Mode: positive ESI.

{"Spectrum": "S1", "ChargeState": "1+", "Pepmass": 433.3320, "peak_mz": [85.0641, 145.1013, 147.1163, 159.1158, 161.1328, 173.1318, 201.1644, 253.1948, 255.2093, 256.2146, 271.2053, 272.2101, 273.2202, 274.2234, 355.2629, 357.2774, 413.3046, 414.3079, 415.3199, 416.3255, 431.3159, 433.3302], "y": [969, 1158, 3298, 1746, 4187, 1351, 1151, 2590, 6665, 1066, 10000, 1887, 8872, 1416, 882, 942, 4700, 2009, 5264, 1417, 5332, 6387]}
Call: The ion is C27H45O4+. Observed at 4.7 min.
Peak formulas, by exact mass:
433.3302 C27H45O4+ precursor
415.3199 C27H43O3+ (loss of H2O)
357.2774 C24H37O2+ (loss of C3H8O2)
355.2629 C24H35O2+ (loss of C3H10O2)
273.2202 C19H29O+ (loss of C8H16O3)
271.2053 C19H27O+ (loss of C8H18O3)
255.2093 C19H27+ (loss of C8H18O4)
173.1318 C13H17+
161.1328 C12H17+
159.1158 C12H15+
147.1163 C11H15+
145.1013 C11H13+
85.0641 C5H9O+

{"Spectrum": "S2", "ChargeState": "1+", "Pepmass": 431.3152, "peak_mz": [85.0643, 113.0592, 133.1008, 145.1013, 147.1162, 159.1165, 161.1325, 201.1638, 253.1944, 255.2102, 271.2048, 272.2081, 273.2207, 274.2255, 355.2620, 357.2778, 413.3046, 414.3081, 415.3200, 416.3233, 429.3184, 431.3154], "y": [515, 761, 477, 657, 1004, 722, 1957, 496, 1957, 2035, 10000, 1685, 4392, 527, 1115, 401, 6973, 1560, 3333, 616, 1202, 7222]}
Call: The ion is C27H43O4+. Class: Steroids and steroid derivatives. Observed at 4.7 min.
Peak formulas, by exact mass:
431.3154 C27H43O4+ precursor
413.3046 C27H41O3+ (loss of H2O)
357.2778 C24H37O2+ (loss of C3H6O2)
355.2620 C24H35O2+ (loss of C3H8O2)
273.2207 C19H29O+ (loss of C8H14O3)
271.2048 C19H27O+ (loss of C8H16O3)
255.2102 C19H27+ (loss of C8H16O4)
253.1944 C19H25+ (loss of C8H18O4)
201.1638 C15H21+
161.1325 C12H17+
159.1165 C12H15+
147.1162 C11H15+
145.1013 C11H13+
133.1008 C10H13+
113.0592 C6H9O2+
85.0643 C5H9O+

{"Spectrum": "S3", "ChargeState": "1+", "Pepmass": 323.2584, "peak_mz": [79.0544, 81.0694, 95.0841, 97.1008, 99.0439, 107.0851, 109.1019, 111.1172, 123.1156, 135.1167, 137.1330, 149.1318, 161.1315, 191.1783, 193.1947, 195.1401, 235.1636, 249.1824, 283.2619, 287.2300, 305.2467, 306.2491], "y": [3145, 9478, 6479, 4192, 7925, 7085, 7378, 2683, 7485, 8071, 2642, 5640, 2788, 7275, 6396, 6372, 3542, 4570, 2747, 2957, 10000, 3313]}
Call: The ion is C20H35O3+. Observed at 4.8 min.
Peak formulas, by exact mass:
305.2467 C20H33O2+ (loss of H2O)
193.1947 C14H25+ (loss of C6H10O3)
191.1783 C14H23+ (loss of C6H12O3)
161.1315 C12H17+ (loss of C8H18O3)
149.1318 C11H17+ (loss of C9H18O3)
137.1330 C10H17+ (loss of C10H18O3)
135.1167 C10H15+ (loss of C10H20O3)
123.1156 C9H15+
111.1172 C8H15+
107.0851 C8H11+
99.0439 C5H7O2+
97.1008 C7H13+
81.0694 C6H9+
79.0544 C6H7+

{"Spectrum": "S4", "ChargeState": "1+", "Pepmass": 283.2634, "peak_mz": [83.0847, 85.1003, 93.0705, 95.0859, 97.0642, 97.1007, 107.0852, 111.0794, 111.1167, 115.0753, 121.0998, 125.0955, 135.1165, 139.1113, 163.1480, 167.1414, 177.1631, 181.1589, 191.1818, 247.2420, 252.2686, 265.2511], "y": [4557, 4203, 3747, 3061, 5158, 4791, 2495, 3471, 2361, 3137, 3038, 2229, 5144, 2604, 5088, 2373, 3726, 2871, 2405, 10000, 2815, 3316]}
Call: The ion is C18H35O2+. Possibly formed in the source. Observed at 4.8 min.
Peak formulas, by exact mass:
265.2511 C18H33O+ (loss of H2O)
247.2420 C18H31+ (loss of 2 H2O)
181.1589 C12H21O+ (loss of C6H14O)
139.1113 C9H15O+ (loss of C9H20O)
135.1165 C10H15+ (loss of C8H20O2)
125.0955 C8H13O+ (loss of C10H22O)
121.0998 C9H13+ (loss of C9H22O2)
115.0753 C6H11O2+ (loss of C12H24)
111.1167 C8H15+ (loss of C10H20O2)
111.0794 C7H11O+ (loss of C11H24O)
107.0852 C8H11+ (loss of C10H24O2)
97.1007 C7H13+ (loss of C11H22O2)
97.0642 C6H9O+ (loss of C12H26O)
95.0859 C7H11+ (loss of C11H24O2)
93.0705 C7H9+ (loss of C11H26O2)
85.1003 C6H13+ (loss of C12H22O2)
83.0847 C6H11+

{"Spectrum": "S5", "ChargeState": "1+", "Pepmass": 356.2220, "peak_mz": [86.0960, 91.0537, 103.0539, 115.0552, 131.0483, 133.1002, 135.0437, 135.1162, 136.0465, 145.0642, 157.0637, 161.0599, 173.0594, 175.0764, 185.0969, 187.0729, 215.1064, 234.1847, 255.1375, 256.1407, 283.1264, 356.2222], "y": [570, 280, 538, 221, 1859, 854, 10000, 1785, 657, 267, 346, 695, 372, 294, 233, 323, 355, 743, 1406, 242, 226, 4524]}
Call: The ion is C22H30NO3+. Class: Benzodioxoles. Observed at 4.9 min.
Peak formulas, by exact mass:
356.2222 C22H30NO3+ precursor
255.1375 C17H19O2+ (loss of C5H11NO)
234.1847 C15H24NO+ (loss of C7H6O2)
161.0599 C10H9O2+ (loss of C12H21NO)
135.1162 C10H15+
135.0437 C8H7O2+
133.1002 C10H13+
131.0483 C9H7O+
103.0539 C8H7+
86.0960 C5H12N+

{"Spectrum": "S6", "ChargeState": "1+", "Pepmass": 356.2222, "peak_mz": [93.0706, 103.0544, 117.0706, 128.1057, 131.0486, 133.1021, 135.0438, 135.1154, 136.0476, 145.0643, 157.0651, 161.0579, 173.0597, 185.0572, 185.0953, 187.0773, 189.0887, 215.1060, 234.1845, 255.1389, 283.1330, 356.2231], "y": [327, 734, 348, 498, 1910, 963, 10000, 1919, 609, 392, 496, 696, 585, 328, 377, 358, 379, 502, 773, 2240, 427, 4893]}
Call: The ion is C22H30NO3+. Class: Benzodioxoles. Observed at 4.9 min.
Peak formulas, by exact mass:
356.2231 C22H30NO3+ precursor
283.1330 C18H19O3+ (loss of C4H11N)
234.1845 C15H24NO+ (loss of C7H6O2)
215.1060 C14H15O2+ (loss of C8H15NO)
173.0597 C11H9O2+ (loss of C11H21NO)
157.0651 C11H9O+ (loss of C11H21NO2)
135.1154 C10H15+
135.0438 C8H7O2+
131.0486 C9H7O+
128.1057 C7H14NO+
103.0544 C8H7+

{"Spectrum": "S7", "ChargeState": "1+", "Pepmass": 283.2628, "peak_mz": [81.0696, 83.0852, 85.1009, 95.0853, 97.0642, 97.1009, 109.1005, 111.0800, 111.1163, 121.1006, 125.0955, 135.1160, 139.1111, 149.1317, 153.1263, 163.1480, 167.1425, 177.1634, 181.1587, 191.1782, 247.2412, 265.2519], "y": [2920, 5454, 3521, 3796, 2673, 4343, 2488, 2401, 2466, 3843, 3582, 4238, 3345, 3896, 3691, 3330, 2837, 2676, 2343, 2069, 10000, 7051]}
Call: The ion is C18H35O2+. Possibly formed in the source. Observed at 4.9 min.
Peak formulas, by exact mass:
265.2519 C18H33O+ (loss of H2O)
247.2412 C18H31+ (loss of 2 H2O)
181.1587 C12H21O+ (loss of C6H14O)
167.1425 C11H19O+ (loss of C7H16O)
153.1263 C10H17O+ (loss of C8H18O)
149.1317 C11H17+ (loss of C7H18O2)
139.1111 C9H15O+ (loss of C9H20O)
135.1160 C10H15+ (loss of C8H20O2)
125.0955 C8H13O+ (loss of C10H22O)
121.1006 C9H13+ (loss of C9H22O2)
111.1163 C8H15+ (loss of C10H20O2)
111.0800 C7H11O+ (loss of C11H24O)
109.1005 C8H13+ (loss of C10H22O2)
97.1009 C7H13+ (loss of C11H22O2)
97.0642 C6H9O+ (loss of C12H26O)
95.0853 C7H11+ (loss of C11H24O2)
85.1009 C6H13+ (loss of C12H22O2)
83.0852 C6H11+
81.0696 C6H9+

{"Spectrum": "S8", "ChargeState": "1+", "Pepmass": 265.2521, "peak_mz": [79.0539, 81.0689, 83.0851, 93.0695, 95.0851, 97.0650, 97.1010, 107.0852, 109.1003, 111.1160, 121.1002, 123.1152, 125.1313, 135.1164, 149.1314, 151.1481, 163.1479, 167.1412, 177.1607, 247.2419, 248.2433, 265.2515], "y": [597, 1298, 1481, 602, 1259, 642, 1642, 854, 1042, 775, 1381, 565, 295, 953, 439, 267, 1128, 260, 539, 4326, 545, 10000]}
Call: The ion is C18H33O+. Class: Fatty Acyls. Observed at 4.9 min.
Peak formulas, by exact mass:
265.2515 C18H33O+ precursor
247.2419 C18H31+ (loss of H2O)
163.1479 C12H19+ (loss of C6H14O)
151.1481 C11H19+ (loss of C7H14O)
149.1314 C11H17+ (loss of C7H16O)
135.1164 C10H15+ (loss of C8H18O)
125.1313 C9H17+ (loss of C9H16O)
121.1002 C9H13+ (loss of C9H20O)
111.1160 C8H15+ (loss of C10H18O)
109.1003 C8H13+ (loss of C10H20O)
107.0852 C8H11+ (loss of C10H22O)
97.1010 C7H13+ (loss of C11H20O)
97.0650 C6H9O+ (loss of C12H24)
95.0851 C7H11+ (loss of C11H22O)
93.0695 C7H9+ (loss of C11H24O)
83.0851 C6H11+ (loss of C12H22O)
81.0689 C6H9+ (loss of C12H24O)
79.0539 C6H7+ (loss of C12H26O)

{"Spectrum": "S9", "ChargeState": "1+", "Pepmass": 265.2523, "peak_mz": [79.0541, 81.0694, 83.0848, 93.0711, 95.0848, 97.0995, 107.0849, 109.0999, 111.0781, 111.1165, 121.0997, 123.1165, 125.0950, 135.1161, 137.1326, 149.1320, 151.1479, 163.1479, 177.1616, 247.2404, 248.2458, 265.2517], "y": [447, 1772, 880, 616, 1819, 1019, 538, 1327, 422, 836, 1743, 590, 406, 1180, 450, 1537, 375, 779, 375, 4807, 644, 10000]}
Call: The ion is C18H33O+. Class: Fatty Acyls. Observed at 4.9 min.
Peak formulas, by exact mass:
265.2517 C18H33O+ precursor
247.2404 C18H31+ (loss of H2O)
163.1479 C12H19+ (loss of C6H14O)
151.1479 C11H19+ (loss of C7H14O)
149.1320 C11H17+ (loss of C7H16O)
137.1326 C10H17+ (loss of C8H16O)
135.1161 C10H15+ (loss of C8H18O)
125.0950 C8H13O+ (loss of C10H20)
123.1165 C9H15+ (loss of C9H18O)
111.1165 C8H15+ (loss of C10H18O)
109.0999 C8H13+ (loss of C10H20O)
107.0849 C8H11+ (loss of C10H22O)
95.0848 C7H11+ (loss of C11H22O)
83.0848 C6H11+ (loss of C12H22O)
81.0694 C6H9+ (loss of C12H24O)
79.0541 C6H7+ (loss of C12H26O)

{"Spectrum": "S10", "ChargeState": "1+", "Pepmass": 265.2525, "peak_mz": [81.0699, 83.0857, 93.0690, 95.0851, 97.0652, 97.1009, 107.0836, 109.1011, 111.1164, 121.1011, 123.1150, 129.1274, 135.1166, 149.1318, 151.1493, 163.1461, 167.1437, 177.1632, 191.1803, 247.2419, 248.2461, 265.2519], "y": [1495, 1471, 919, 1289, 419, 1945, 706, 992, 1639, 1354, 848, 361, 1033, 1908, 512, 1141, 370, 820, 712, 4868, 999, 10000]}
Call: The ion is C18H33O+. Observed at 5.0 min.
Peak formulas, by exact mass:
265.2519 C18H33O+ precursor
247.2419 C18H31+ (loss of H2O)
177.1632 C13H21+ (loss of C5H12O)
149.1318 C11H17+ (loss of C7H16O)
135.1166 C10H15+ (loss of C8H18O)
129.1274 C8H17O+ (loss of C10H16)
121.1011 C9H13+ (loss of C9H20O)
111.1164 C8H15+ (loss of C10H18O)
109.1011 C8H13+ (loss of C10H20O)
97.1009 C7H13+ (loss of C11H20O)
97.0652 C6H9O+ (loss of C12H24)
95.0851 C7H11+ (loss of C11H22O)
93.0690 C7H9+ (loss of C11H24O)
83.0857 C6H11+ (loss of C12H22O)
81.0699 C6H9+ (loss of C12H24O)

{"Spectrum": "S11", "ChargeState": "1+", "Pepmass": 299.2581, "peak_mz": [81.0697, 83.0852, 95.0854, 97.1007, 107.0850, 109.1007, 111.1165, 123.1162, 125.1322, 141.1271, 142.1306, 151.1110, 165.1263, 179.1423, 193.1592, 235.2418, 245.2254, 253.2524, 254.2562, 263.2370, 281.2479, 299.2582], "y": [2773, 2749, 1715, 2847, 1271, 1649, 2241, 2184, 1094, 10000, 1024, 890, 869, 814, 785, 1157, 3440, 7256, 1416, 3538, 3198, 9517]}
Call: The ion is C18H35O3+. Class: Fatty Acyls. Observed at 5.1 min.
Peak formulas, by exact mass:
299.2582 C18H35O3+ precursor
263.2370 C18H31O+ (loss of 2 H2O)
253.2524 C17H33O+ (loss of CH2O2)
245.2254 C18H29+ (loss of 3 H2O)
235.2418 C17H31+ (loss of CH2O2 + H2O)
151.1110 C10H15O+ (loss of C8H20O2)
141.1271 C9H17O+ (loss of C9H18O2)
125.1322 C9H17+ (loss of C9H18O3)
123.1162 C9H15+ (loss of C9H20O3)
111.1165 C8H15+ (loss of C10H20O3)
109.1007 C8H13+ (loss of C10H22O3)
107.0850 C8H11+ (loss of C10H24O3)
97.1007 C7H13+
95.0854 C7H11+
83.0852 C6H11+
81.0697 C6H9+

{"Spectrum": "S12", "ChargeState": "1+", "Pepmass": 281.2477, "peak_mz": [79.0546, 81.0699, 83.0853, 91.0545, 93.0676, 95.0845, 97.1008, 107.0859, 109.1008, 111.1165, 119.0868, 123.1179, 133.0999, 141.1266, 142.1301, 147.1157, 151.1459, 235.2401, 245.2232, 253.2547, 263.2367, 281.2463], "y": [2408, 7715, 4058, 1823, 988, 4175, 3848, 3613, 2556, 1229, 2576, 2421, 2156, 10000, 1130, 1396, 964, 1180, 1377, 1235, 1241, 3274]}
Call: The ion is C18H33O2+. Observed at 5.1 min.
Peak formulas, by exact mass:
281.2463 C18H33O2+ precursor
263.2367 C18H31O+ (loss of H2O)
147.1157 C11H15+ (loss of C7H18O2)
141.1266 C9H17O+ (loss of C9H16O)
133.0999 C10H13+ (loss of C8H20O2)
111.1165 C8H15+ (loss of C10H18O2)
109.1008 C8H13+ (loss of C10H20O2)
107.0859 C8H11+ (loss of C10H22O2)
97.1008 C7H13+ (loss of C11H20O2)
95.0845 C7H11+ (loss of C11H22O2)
91.0545 C7H7+ (loss of C11H26O2)
83.0853 C6H11+ (loss of C12H22O2)
81.0699 C6H9+
79.0546 C6H7+

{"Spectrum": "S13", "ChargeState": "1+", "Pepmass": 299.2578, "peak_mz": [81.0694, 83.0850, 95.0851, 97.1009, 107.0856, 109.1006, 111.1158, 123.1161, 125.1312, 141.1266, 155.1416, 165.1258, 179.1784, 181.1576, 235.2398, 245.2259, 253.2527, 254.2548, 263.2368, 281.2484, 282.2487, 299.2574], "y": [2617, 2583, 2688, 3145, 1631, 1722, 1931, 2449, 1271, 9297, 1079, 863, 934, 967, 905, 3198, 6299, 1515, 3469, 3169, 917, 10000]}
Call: The ion is C18H35O3+. Class: Fatty Acyls. Observed at 5.1 min.
Peak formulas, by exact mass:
299.2574 C18H35O3+ precursor
263.2368 C18H31O+ (loss of 2 H2O)
253.2527 C17H33O+ (loss of CH2O2)
245.2259 C18H29+ (loss of 3 H2O)
181.1576 C12H21O+ (loss of C6H14O2)
179.1784 C13H23+ (loss of C5H12O3)
155.1416 C10H19O+ (loss of C8H16O2)
141.1266 C9H17O+ (loss of C9H18O2)
125.1312 C9H17+ (loss of C9H18O3)
123.1161 C9H15+ (loss of C9H20O3)
111.1158 C8H15+ (loss of C10H20O3)
109.1006 C8H13+ (loss of C10H22O3)
107.0856 C8H11+ (loss of C10H24O3)
97.1009 C7H13+
95.0851 C7H11+
83.0850 C6H11+
81.0694 C6H9+

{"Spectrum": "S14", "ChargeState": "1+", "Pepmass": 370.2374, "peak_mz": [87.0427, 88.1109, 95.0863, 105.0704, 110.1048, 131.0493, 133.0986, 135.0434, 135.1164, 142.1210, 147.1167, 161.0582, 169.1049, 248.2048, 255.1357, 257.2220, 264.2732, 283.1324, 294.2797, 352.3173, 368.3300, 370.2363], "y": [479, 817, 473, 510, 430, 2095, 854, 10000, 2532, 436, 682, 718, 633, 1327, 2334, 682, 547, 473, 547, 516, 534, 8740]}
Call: The ion is C23H32NO3+. Observed at 5.2 min.
Peak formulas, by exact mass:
370.2363 C23H32NO3+ precursor
283.1324 C18H19O3+ (loss of C5H13N)
147.1167 C11H15+
135.1164 C10H15+
135.0434 C8H7O2+
131.0493 C9H7O+
105.0704 C8H9+
88.1109 C5H14N+

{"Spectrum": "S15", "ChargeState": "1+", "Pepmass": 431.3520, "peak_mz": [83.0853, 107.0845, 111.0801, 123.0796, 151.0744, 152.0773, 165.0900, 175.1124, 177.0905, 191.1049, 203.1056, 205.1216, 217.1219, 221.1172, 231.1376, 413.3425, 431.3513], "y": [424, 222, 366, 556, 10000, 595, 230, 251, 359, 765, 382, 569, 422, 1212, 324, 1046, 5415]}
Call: The ion is C28H47O3+. Class: Prenol lipids. Observed at 5.3 min.
Peak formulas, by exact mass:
431.3513 C28H47O3+ precursor
221.1172 C13H17O3+
217.1219 C14H17O2+
205.1216 C13H17O2+
151.0744 C9H11O2+
123.0796 C8H11O+
83.0853 C6H11+

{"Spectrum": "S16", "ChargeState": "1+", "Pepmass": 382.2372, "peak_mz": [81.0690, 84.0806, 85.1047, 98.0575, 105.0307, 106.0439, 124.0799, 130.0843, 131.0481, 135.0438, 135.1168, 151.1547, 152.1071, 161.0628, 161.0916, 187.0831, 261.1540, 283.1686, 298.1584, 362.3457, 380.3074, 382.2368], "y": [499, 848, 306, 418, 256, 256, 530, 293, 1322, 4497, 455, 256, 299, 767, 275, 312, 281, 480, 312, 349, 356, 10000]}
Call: The ion is C24H32NO3+. Class: Benzodioxoles. Observed at 5.4 min.
Peak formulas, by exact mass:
382.2368 C24H32NO3+ precursor
298.1584 C22H20N+ (loss of C2H12O3)
283.1686 C19H23O2+ (loss of C5H9NO)
152.1071 C9H14NO+
135.1168 C10H15+
135.0438 C8H7O2+
131.0481 C9H7O+
84.0806 C5H10N+
81.0690 C6H9+

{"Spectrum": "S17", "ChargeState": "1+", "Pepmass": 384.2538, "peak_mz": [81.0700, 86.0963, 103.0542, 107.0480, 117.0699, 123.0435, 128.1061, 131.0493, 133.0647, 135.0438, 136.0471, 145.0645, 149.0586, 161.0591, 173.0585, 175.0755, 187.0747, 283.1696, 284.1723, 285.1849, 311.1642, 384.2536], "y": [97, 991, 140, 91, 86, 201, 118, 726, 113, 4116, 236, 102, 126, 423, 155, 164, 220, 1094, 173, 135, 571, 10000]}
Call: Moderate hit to guineensine, C1Oc2ccc(C=CCCCCCCC=CC=CC(=O)NCC(C)C)cc2O1; C24H33NO3 as [M+H]+. The formula is firmer than the structure. Chain, branch and double-bond positions are not determined. Observed at 5.5 min.
Peak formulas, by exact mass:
384.2536 C24H34NO3+ precursor
311.1642 C20H23O3+ (loss of C4H11N)
187.0747 C12H11O2+ (loss of C12H23NO)
175.0755 C11H11O2+
173.0585 C11H9O2+
161.0591 C10H9O2+
149.0586 C9H9O2+
145.0645 C10H9O+
135.0438 C8H7O2+
133.0647 C9H9O+
131.0493 C9H7O+
128.1061 C7H14NO+
123.0435 C7H7O2+
117.0699 C9H9+
107.0480 C7H7O+
103.0542 C8H7+
86.0963 C5H12N+
81.0700 C6H9+

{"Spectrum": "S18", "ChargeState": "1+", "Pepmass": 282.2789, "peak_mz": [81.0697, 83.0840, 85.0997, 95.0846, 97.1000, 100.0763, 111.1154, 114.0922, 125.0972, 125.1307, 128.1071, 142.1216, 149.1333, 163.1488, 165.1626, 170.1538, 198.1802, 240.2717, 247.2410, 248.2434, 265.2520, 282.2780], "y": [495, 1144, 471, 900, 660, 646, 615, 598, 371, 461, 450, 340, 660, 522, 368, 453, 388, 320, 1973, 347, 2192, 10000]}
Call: Lipid FA 18:1 amide (C18H35NO, [M+H]+); chains and positions are not fixed. Observed at 5.9 min.
Peak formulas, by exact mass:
282.2780 C18H36NO+ precursor
265.2520 C18H33O+ (loss of NH3)
247.2410 C18H31+ (loss of H2O + NH3)
170.1538 C10H20NO+ (loss of C8H16)
165.1626 C12H21+ (loss of C6H15NO)
142.1216 C8H16NO+ (loss of C10H20)
128.1071 C7H14NO+ (loss of C11H22)
100.0763 C5H10NO+ (loss of C13H26)
97.1000 C7H13+ (loss of C11H23NO)
95.0846 C7H11+ (loss of C11H25NO)
81.0697 C6H9+

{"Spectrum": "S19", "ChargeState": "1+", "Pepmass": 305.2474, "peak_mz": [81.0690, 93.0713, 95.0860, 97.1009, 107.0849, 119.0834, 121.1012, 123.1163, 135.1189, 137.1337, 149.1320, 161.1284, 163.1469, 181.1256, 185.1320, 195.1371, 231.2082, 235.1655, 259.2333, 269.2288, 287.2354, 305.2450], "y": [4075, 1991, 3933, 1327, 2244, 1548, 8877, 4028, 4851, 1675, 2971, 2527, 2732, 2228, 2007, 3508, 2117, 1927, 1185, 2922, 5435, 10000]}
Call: The ion is C20H33O2+. Observed at 5.9 min.
Peak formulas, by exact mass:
305.2450 C20H33O2+ precursor
287.2354 C20H31O+ (loss of H2O)
195.1371 C12H19O2+ (loss of C8H14)
163.1469 C12H19+ (loss of C8H14O2)
149.1320 C11H17+ (loss of C9H16O2)
123.1163 C9H15+ (loss of C11H18O2)
121.1012 C9H13+ (loss of C11H20O2)
107.0849 C8H11+ (loss of C12H22O2)
97.1009 C7H13+
95.0860 C7H11+
81.0690 C6H9+

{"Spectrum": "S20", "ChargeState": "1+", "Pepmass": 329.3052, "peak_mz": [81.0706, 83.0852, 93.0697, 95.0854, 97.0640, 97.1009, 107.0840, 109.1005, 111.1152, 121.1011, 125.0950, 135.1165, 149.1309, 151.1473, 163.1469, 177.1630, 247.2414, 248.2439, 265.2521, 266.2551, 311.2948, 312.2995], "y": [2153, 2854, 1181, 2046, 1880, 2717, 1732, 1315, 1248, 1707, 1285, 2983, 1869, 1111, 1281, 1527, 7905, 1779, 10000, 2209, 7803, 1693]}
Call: Likely formula C20H40O3 ([M+H]+, ion C20H41O3+). Class: Fatty Acyls. Observed at 6.2 min.
Candidates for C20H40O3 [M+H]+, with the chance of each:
ethyl 12-hydroxyoctadecanoate, CCCCCCC(O)CCCCCCCCCCC(=O)OCC (9%)
ethyl 10-hydroxyoctadecanoate, CCCCCCCCC(O)CCCCCCCCC(=O)OCC (7%)
ethyl 9-hydroxyoctadecanoate, CCCCCCCCCC(O)CCCCCCCC(=O)OCC (6%)
something else (78%)
Peak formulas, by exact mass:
265.2521 C18H33O+ (loss of C2H8O2)
247.2414 C18H31+ (loss of C2H10O3)
177.1630 C13H21+ (loss of C7H20O3)
163.1469 C12H19+ (loss of C8H22O3)
151.1473 C11H19+ (loss of C9H22O3)
135.1165 C10H15+ (loss of C10H26O3)
125.0950 C8H13O+
121.1011 C9H13+
109.1005 C8H13+
97.1009 C7H13+
97.0640 C6H9O+
95.0854 C7H11+
93.0697 C7H9+
83.0852 C6H11+
81.0706 C6H9+

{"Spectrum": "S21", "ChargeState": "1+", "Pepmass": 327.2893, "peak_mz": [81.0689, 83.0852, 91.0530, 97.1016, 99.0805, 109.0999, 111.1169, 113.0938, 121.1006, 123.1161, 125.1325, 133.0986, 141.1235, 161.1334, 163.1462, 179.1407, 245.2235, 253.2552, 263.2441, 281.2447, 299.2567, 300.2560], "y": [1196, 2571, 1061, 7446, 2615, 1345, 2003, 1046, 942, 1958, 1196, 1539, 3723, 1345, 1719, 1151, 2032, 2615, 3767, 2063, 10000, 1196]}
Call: The ion is C20H39O3+. Observed at 6.4 min.
Peak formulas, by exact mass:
299.2567 C18H35O3+ (loss of C2H4)
125.1325 C9H17+
123.1161 C9H15+
121.1006 C9H13+
111.1169 C8H15+
109.0999 C8H13+
99.0805 C6H11O+
97.1016 C7H13+
91.0530 C7H7+
83.0852 C6H11+
81.0689 C6H9+

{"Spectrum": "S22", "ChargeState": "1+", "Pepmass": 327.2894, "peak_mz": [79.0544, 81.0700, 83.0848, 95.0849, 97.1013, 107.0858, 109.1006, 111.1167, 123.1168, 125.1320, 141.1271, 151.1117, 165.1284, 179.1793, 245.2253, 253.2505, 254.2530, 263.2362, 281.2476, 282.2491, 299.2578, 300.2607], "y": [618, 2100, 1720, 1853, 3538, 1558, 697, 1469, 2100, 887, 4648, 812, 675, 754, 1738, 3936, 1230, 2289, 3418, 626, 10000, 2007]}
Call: Likely formula C20H38O3 ([M+H]+, ion C20H39O3+). Observed at 6.4 min.
Candidates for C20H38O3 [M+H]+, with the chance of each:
ethyl 10-oxooctadecanoate, CCCCCCCCC(=O)CCCCCCCCC(=O)OCC (25%)
something else (75%)
Peak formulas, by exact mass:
299.2578 C18H35O3+ (loss of C2H4)
281.2476 C18H33O2+ (loss of C2H6O)
263.2362 C18H31O+ (loss of C2H8O2)
245.2253 C18H29+ (loss of C2H10O3)
179.1793 C13H23+ (loss of C7H16O3)
151.1117 C10H15O+ (loss of C10H24O2)
141.1271 C9H17O+ (loss of C11H22O2)
125.1320 C9H17+
123.1168 C9H15+
111.1167 C8H15+
109.1006 C8H13+
107.0858 C8H11+
97.1013 C7H13+
95.0849 C7H11+
83.0848 C6H11+
81.0700 C6H9+
79.0544 C6H7+

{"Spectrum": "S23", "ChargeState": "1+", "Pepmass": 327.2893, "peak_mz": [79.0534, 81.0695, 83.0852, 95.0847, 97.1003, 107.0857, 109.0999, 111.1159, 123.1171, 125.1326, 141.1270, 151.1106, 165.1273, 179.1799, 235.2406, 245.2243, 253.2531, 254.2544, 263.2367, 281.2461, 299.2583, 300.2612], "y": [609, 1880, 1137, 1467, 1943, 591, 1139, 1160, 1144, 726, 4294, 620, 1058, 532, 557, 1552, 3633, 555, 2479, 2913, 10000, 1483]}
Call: Likely formula C20H38O3 ([M+H]+, ion C20H39O3+). Observed at 6.4 min.
Candidates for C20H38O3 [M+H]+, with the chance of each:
ethyl 10-oxooctadecanoate, CCCCCCCCC(=O)CCCCCCCCC(=O)OCC (25%)
something else (75%)
Peak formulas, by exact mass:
299.2583 C18H35O3+ (loss of C2H4)
281.2461 C18H33O2+ (loss of C2H6O)
263.2367 C18H31O+ (loss of C2H8O2)
235.2406 C17H31+ (loss of C3H8O3)
165.1273 C11H17O+ (loss of C9H22O2)
151.1106 C10H15O+ (loss of C10H24O2)
141.1270 C9H17O+ (loss of C11H22O2)
125.1326 C9H17+
123.1171 C9H15+
111.1159 C8H15+
109.0999 C8H13+
107.0857 C8H11+
97.1003 C7H13+
95.0847 C7H11+
83.0852 C6H11+
81.0695 C6H9+
79.0534 C6H7+

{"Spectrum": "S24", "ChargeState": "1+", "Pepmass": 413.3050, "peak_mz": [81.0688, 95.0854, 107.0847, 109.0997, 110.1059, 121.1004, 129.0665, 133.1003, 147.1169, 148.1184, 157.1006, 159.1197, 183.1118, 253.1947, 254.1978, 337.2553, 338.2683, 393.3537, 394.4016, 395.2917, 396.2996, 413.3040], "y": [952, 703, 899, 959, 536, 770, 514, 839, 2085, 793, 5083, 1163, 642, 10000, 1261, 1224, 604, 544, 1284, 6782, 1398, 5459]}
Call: The ion is C27H41O3+. Observed at 6.9 min.
Peak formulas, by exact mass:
413.3040 C27H41O3+ precursor
396.2996 C27H40O2+•
395.2917 C27H39O2+ (loss of H2O)
253.1947 C19H25+ (loss of C8H16O3)
157.1006 C12H13+
147.1169 C11H15+
133.1003 C10H13+
121.1004 C9H13+
107.0847 C8H11+
95.0854 C7H11+
81.0688 C6H9+

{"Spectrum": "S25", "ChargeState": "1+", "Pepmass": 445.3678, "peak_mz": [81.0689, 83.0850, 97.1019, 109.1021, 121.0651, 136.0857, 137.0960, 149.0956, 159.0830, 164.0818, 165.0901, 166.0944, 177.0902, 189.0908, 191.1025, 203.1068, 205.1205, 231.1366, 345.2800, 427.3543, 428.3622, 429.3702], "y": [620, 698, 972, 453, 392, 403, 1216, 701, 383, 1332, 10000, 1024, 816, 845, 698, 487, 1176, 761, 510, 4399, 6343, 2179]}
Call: The ion is C29H49O3+. Class: Prenol lipids. Observed at 6.9 min.
Peak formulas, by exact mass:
428.3622 C29H48O2+•
427.3543 C29H47O2+ (loss of H2O)
231.1366 C15H19O2+
203.1068 C13H15O2+
189.0908 C12H13O2+
177.0902 C11H13O2+
165.0901 C10H13O2+
164.0818 C10H12O2+•
149.0956 C10H13O+
137.0960 C9H13O+
83.0850 C6H11+
81.0689 C6H9+

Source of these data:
Organism: Homo sapiens
Acquired on: maXis
Method: maXis QTOF LC-MS
Treatment: diet with more than 30 types of plants
Project: American Gut Project - Subset of High vs Low Plant Eaters - MZmine Processing for FBMN
Repository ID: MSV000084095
